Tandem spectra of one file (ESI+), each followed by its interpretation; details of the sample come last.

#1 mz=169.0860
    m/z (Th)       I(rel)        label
      69.033          134     C4H5O+
      81.070          277 C6H9+ (loss of C3H4O3)
      85.065           53
      95.086           42
      99.081          104
     109.065          999 C7H9O+ (loss of C2H4O2)
     111.044          673 C6H7O2+ (loss of C3H6O)
     123.080          555
     127.075          434 C7H11O2+ (loss of C2H2O)
     141.091           67
     151.075          221 C9H11O2+ (loss of H2O)
     169.086          687 C9H13O3+ (precursor)
ID: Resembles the [M+H-H2O]+ spectrum of 3-hydroxy-4,6-nonadienoic acid (CCC=CC=CC(O)CC(=O)O, m/z 153.0910); the precursor differs by +O. (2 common, 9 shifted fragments) Ion formula C9H13O3+. The formula is firmer than the structure. tR 2.4 min.

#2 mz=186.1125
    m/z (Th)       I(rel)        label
      81.070           51      C6H9+
      95.086           75 C7H11+ (loss of C2H5NO3)
     105.070          143 C8H9+ (loss of CH7NO3)
     110.060           53 C6H8NO+ (loss of C3H8O2)
     123.080          595
     126.055           42 C6H8NO2+ (loss of C3H8O)
     133.065           56 C9H9O+ (loss of 2 H2O + NH3)
     151.075          999 C9H11O2+ (loss of H2O + NH3)
     168.102          345 C9H14NO2+ (loss of H2O)
     186.112          164 C9H16NO3+ (precursor)
ID: The ion is C9H16NO3+. tR 2.2 min.

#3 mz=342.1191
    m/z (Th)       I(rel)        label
      89.060          999    C4H9O2+
     133.086          637   C6H13O3+
     177.112          175
     327.201          434
ID: The ion is C15H20NO8+. This ion alone may not settle the call. tR 2.2 min.

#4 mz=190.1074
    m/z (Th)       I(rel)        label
      95.049           70 C6H7O+ (loss of C2H9NO3)
     109.065           49 C7H9O+ (loss of CH7NO3)
     127.075          999 C7H11O2+ (loss of CH5NO2)
     149.023           55
     155.070          742 C8H11O3+ (loss of H2O + NH3)
ID: The ion is C8H16NO4+. tR 2.0 min.

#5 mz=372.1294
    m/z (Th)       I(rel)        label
     177.091          124  C11H13O2+
     195.123          176
     201.091          172  C13H13O2+
     217.086          155  C13H13O3+
     219.101          122
     229.087          123  C14H13O3+
     245.081          223  C14H13O4+
     245.116          142
     247.096          172  C14H15O4+
     263.092          220  C14H15O5+
     273.076          228 C15H13O5+ (loss of CH9NO4)
     273.112          296
     291.087          595 C15H15O6+ (loss of CH7NO3)
     291.123          373
     301.107          244
     308.114          153
     309.097          521 C15H17O7+ (loss of CH5NO2)
     309.133          138
     319.081          501 C16H15O7+ (loss of 2 H2O + NH3)
     319.118          597
     326.124          138 C15H20NO7+ (loss of CH2O2)
     336.110          205
     337.092          999 C16H17O8+ (loss of H2O + NH3)
     337.129          802
     354.119          396 C16H20NO8+ (loss of H2O)
     355.104          914 C16H19O9+ (loss of NH3)
     355.140          415
     372.130          273 C16H22NO9+ (precursor)
ID: The ion is C16H22NO9+. tR 2.2 min.

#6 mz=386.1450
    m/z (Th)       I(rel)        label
     189.091          108  C12H13O2+
     215.106          140  C14H15O2+
     217.087          110  C13H13O3+
     241.086          101  C15H13O3+
     243.101          132  C15H15O3+
     245.081          105  C14H13O4+
     259.097          239  C15H15O4+
     261.111          100
     277.108          169  C15H17O5+
     287.092          300 C16H15O5+ (loss of CH9NO4)
     287.128          140
     289.107          106 C16H17O5+ (loss of CH7NO4)
     305.067           96 C15H13O7+ (loss of C2H11NO2)
     305.102          508 C16H17O6+ (loss of CH7NO3)
     305.138          129
     315.087          182 C17H15O6+ (loss of H9NO3)
     315.123          135
     323.113          349 C16H19O7+ (loss of CH5NO2)
     333.097          557 C17H17O7+ (loss of 2 H2O + NH3)
     333.134          248
     351.071          167
     351.108          999 C17H19O8+ (loss of H2O + NH3)
     351.145          226
     368.091          101
     368.136          177
     369.080          118
     369.117          720 C17H21O9+ (loss of NH3)
     386.139          273
ID: The ion is C17H24NO9+. tR 2.2 min.

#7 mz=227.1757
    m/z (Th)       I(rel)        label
     100.112          123    C6H14N+
     114.091          999   C6H12NO+
     227.175          115 C12H23N2O2+ (precursor)
ID: The ion is C12H23N2O2+. tR 2.5 min.

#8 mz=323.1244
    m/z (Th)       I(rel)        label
     124.076           58   C7H10NO+
     138.091           29   C8H12NO+
     140.070           30  C7H10NO2+
     161.096           32   C11H13O+
     173.096           37   C12H13O+
     188.106           33  C12H14NO+
     189.091           32  C12H13O2+
     206.119           39 C12H16NO2+
     216.102           51 C13H14NO2+
     217.087           27  C13H13O3+
     231.103           37
     232.097           29 C13H14NO3+ (loss of C2H5NO3)
     234.113           54 C13H16NO3+ (loss of C2H3NO3)
     244.099           36
     259.101           52
     260.092           60 C14H14NO4+ (loss of CH5NO2)
     261.123           51 C14H17N2O3+ (loss of CH2O3)
     263.102           50
     277.118          157 C14H17N2O4+ (loss of CH2O2)
     278.103           38 C14H16NO5+ (loss of CH3NO)
     279.133           39 C14H19N2O4+ (loss of CO2)
     287.099           48
     291.098          151 C14H15N2O5+ (loss of CH4O)
     305.113          368 C15H17N2O5+ (loss of H2O)
     305.149          132
     306.098           95 C15H16NO6+ (loss of NH3)
     306.138           49
     323.124          999 C15H19N2O6+ (precursor)
ID: The ion is C15H19N2O6+. tR 2.2 min.

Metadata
Source given for the study: environmental samples
MS platform: Q Exactive
Setting: pier surface seawater
Method: positive mode, MS2 DDA, Q Exactive
Extract: solid phase extraction (PPL)
Material: surface seawater dissolved organic matter
Data set: DOM Inter-Lab LC-MS/MS study - SIO DOM sample
Accession: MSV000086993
